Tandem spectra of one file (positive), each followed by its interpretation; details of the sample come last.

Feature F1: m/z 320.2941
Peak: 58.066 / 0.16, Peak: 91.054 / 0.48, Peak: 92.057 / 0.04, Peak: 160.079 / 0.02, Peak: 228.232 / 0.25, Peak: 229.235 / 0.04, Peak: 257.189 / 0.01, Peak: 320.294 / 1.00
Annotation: Fragment formulas: 228.232 C14H30NO+, 91.054 C7H7+, 58.066 C3H8N+. C21H38NO+; most likely C21H38NO as [M]+. No structure assigned. Class: Benzene and substituted derivatives. (p = 0.94). It comes off at 3.9 min.
Candidates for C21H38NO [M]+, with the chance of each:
- benzyl-(12-hydroxydodecyl)-dimethylazanium, C[N+](C)(CCCCCCCCCCCCO)Cc1ccccc1, p=0.49
- benzyl-(11-hydroxydodecyl)-dimethylazanium, CC(O)CCCCCCCCCC[N+](C)(C)Cc1ccccc1, p=0.08
- benzyl-(2-hydroxydodecyl)-dimethylazanium, CCCCCCCCCCC(O)C[N+](C)(C)Cc1ccccc1, p=0.05
- not listed, p=0.38

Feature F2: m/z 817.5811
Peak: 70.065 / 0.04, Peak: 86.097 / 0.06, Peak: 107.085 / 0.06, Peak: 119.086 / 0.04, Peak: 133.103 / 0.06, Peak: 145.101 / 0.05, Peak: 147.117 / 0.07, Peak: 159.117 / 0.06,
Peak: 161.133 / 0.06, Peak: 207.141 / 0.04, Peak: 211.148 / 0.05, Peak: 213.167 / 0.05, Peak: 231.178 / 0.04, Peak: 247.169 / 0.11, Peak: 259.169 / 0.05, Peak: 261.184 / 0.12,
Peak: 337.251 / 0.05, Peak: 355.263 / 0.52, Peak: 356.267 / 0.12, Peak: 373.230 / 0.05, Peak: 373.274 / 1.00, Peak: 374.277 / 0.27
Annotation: Main product ions: 373.274 C24H37O3+, 355.263 C24H35O2+, 261.184 C17H25O2+, 247.169 C16H23O2+, 159.117 C12H15+, 147.117 C11H15+. The ion is C48H81O10+. Class: Steroids and steroid derivatives. (p = 1.00). It comes off at 3.9 min.
Candidates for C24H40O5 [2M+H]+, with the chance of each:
- cholic acid, CC(CCC(=O)O)C1CCC2C3C(O)CC4CC(O)CCC4(C)C3CC(O)C12C, p=0.30
- not listed, p=0.70

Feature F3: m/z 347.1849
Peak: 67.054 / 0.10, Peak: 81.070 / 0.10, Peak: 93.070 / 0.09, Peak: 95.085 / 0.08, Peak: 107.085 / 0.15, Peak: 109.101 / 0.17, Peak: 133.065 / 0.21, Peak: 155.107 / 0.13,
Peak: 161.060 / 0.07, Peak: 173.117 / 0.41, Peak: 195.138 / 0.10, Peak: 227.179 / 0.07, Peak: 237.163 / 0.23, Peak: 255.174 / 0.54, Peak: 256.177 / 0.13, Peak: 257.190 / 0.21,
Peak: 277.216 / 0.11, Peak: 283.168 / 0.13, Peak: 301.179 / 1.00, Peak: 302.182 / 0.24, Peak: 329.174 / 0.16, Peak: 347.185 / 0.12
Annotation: Fragment formulas: 301.179 C19H25O3+, 257.190 C18H25O+, 255.174 C18H23O+, 237.163 C18H21+, 173.117 C9H17O3+, 133.065 C9H9O+. C20H27O5+; most likely C20H26O5 as [M+H]+. No structure assigned. (p = 0.94). It comes off at 3.9 min.

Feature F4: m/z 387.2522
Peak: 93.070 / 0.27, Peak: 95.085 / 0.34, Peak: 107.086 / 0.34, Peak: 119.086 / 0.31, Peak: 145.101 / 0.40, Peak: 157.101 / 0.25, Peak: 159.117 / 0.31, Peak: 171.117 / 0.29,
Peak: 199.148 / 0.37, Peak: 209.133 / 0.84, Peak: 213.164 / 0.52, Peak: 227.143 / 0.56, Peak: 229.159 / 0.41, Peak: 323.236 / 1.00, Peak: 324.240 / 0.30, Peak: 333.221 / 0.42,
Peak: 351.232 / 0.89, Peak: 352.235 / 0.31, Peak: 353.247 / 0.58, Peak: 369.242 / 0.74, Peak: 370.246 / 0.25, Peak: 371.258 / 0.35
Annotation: Peaks explained: 369.242 C24H33O3+, 351.232 C24H31O2+, 323.236 C23H31O+, 209.133 C16H17+. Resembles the [M+H-2H2O]+ spectrum of 3-alpha-7-beta-12-keto (CC(CCC(=O)O)C1CCC2C3C(O)CC4CC(O)CCC4(C)C3CC(=O)C12C, m/z 371.2581); the precursor differs by +O. That gives C24H35O4+. The scaffold is a hypothesis. It comes off at 3.9 min.

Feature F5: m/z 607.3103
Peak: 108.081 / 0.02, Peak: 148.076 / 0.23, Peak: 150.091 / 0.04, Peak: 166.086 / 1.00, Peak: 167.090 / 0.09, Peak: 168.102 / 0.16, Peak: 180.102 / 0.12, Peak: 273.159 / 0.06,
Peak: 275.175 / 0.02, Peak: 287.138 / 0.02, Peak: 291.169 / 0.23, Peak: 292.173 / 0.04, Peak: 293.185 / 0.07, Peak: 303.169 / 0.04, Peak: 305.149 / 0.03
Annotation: Main product ions: 291.169 C16H23N2O3+, 166.086 C9H12NO2+, 148.076 C9H10NO+. The ion is C33H43N4O7+. Class: Tetrapyrroles and derivatives. (p = 0.97). It comes off at 3.9 min.

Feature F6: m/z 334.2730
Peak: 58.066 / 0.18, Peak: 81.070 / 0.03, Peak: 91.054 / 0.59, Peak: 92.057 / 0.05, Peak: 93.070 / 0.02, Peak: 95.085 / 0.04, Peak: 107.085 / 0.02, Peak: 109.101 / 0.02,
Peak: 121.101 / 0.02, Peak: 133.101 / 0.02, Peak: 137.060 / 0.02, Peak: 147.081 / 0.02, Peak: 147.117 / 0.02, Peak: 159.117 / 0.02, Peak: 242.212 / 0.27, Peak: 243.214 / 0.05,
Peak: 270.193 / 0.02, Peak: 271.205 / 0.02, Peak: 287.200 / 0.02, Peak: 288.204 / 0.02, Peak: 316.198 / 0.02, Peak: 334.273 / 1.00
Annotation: Main product ions: 242.212 C14H28NO2+, 109.101 C8H13+, 95.085 C7H11+, 91.054 C7H7+, 81.070 C6H9+, 58.066 C3H8N+. C21H36NO2+; most likely C21H36NO2 as [M]+. No structure assigned. Class: Benzene and substituted derivatives. (p = 0.94). It comes off at 3.9 min.
Candidates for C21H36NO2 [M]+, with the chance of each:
- C[N+](C)(CCCCCCCCCCCC(=O)O)Cc1ccccc1 (in silico), p=0.22
- not listed, p=0.78

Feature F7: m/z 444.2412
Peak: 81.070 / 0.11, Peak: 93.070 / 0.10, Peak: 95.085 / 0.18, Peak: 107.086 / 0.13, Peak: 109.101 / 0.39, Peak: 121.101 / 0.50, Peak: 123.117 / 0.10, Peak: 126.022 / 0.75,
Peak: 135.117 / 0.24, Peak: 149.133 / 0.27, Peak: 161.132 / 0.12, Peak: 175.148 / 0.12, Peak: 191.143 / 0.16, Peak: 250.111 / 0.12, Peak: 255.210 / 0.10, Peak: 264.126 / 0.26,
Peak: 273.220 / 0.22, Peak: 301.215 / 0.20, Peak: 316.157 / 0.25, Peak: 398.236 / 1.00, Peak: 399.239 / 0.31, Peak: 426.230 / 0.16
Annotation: Main product ions: 398.236 C21H36NO4S+, 126.022 C2H8NO3S+, 121.101 C9H13+. C22H38NO6S+; most likely C22H37NO6S as [M+H]+. No structure assigned. (p = 0.86). It comes off at 3.9 min.

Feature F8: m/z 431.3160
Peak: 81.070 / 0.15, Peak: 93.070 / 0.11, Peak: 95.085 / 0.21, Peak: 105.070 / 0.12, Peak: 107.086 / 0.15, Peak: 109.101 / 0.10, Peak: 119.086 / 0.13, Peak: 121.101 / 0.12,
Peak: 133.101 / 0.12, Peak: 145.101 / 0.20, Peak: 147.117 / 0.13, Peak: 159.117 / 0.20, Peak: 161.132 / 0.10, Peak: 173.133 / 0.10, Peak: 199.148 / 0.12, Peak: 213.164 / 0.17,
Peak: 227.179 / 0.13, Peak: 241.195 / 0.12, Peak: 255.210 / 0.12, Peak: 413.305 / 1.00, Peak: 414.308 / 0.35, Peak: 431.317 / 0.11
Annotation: Peaks explained: 413.305 C27H41O3+, 95.085 C7H11+. The ion is C27H43O4+. Class: Steroids and steroid derivatives. (p = 1.00). It comes off at 3.9 min.

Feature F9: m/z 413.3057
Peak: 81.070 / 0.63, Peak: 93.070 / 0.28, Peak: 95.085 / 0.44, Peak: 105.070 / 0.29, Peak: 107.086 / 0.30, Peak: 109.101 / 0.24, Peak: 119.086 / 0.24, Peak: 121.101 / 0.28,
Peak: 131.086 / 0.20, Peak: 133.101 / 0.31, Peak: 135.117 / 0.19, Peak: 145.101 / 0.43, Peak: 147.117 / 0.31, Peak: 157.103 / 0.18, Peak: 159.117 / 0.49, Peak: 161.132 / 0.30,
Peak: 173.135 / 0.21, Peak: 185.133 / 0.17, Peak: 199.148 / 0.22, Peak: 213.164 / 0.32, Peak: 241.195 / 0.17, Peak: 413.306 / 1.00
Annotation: Peaks explained: 213.164 C16H21+, 159.117 C12H15+, 145.101 C11H13+, 133.101 C10H13+, 95.085 C7H11+, 81.070 C6H9+. The ion is best explained as C27H41O3+. Possibly an in-source product of F8. It comes off at 3.9 min.

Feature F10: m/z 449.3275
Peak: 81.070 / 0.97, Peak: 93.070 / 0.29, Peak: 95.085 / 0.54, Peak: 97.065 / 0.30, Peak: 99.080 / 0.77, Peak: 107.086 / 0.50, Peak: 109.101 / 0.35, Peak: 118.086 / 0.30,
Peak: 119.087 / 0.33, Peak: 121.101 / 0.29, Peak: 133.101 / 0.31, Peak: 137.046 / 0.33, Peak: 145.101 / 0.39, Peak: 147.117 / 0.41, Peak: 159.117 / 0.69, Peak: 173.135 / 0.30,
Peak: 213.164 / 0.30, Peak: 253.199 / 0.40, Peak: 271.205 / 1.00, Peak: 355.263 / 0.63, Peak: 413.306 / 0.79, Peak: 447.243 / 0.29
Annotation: Fragments: 413.306 C27H41O3+, 271.205 C19H27O+, 81.070 C6H9+. The ion is C27H45O5+. (p = 0.98). It comes off at 3.9 min.
Candidates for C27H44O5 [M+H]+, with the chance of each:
- CC1CCC2(OC1)OC1CC3C4CC(O)C5CC(O)CCC5(C)C4CCC3(C)C1C2(C)O, p=0.14
- not listed, p=0.86

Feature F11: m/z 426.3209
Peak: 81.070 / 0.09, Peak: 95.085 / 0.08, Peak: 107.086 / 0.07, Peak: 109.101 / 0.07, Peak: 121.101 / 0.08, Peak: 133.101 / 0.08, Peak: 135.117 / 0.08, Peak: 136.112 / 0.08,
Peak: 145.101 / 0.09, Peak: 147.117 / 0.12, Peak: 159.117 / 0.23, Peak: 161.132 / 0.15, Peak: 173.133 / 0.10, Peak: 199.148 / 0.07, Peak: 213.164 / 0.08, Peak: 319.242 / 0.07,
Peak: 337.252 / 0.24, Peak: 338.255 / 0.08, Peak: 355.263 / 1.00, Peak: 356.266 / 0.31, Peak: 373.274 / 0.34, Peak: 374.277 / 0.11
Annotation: Fragment formulas: 373.274 C24H37O3+, 355.263 C24H35O2+, 337.252 C24H33O+. [M+NH4]+ of C24H40O5: cholic acid, CC(CCC(=O)O)C1CCC2C3C(O)CC4CC(O)CCC4(C)C3CC(O)C12C, or an isomer much like it. Class: Steroids and steroid derivatives. (p = 0.97). It comes off at 4.0 min.
Candidates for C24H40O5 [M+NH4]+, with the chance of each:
- cholic acid, CC(CCC(=O)O)C1CCC2C3C(O)CC4CC(O)CCC4(C)C3CC(O)C12C, p=0.45
- Muricholic acid, CC(CCC(=O)O)C1CCC2C3C(O)C(O)C4CC(O)CCC4(C)C3CCC12C, p=0.10
- CC(CCC(=O)O)C1C(O)CC2C3C(O)CC4CCCCC4(C)C3CC(O)C21C, p=0.07
- CC(CCC(=O)O)C1CC(O)C2C3CCC4CC(O)CCC4(C)C3C(O)CC12C, p=0.05
- 1,3,12-Trihydroxycholan-24-oic acid, CC(CCC(=O)O)C1CCC2C3CCC4CC(O)CC(O)C4(C)C3CC(O)C12C, p=0.04
- not listed, p=0.29

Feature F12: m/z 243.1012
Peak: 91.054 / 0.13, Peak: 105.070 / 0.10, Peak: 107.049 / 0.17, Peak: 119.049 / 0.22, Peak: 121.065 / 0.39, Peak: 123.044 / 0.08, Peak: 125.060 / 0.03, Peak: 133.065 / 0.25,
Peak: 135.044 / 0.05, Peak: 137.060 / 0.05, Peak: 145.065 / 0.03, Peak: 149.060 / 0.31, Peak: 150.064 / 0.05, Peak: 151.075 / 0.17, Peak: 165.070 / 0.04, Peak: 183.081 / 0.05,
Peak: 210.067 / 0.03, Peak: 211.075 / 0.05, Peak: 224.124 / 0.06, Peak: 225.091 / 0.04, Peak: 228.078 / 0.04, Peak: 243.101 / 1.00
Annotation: The ion is C15H15O3+. Class: Stilbenes. (p = 1.00). It comes off at 4.0 min.

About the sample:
Sample origin: Mus musculus
Mass spectrometer: Q-Exactive
Preparation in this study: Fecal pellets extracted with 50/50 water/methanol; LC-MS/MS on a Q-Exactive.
Sample: medium: high-fat diet; time: collection 10; setting: On counter; latitude and longitude as deposited: 32.84 N, 117.26 W; dose: 8 weeks; cage: 4; extract: 50/50 water/methanol; material: feces; genotype: LDLR knockout; treatment: room air control
Data set: Mouse Fecal Metabolites
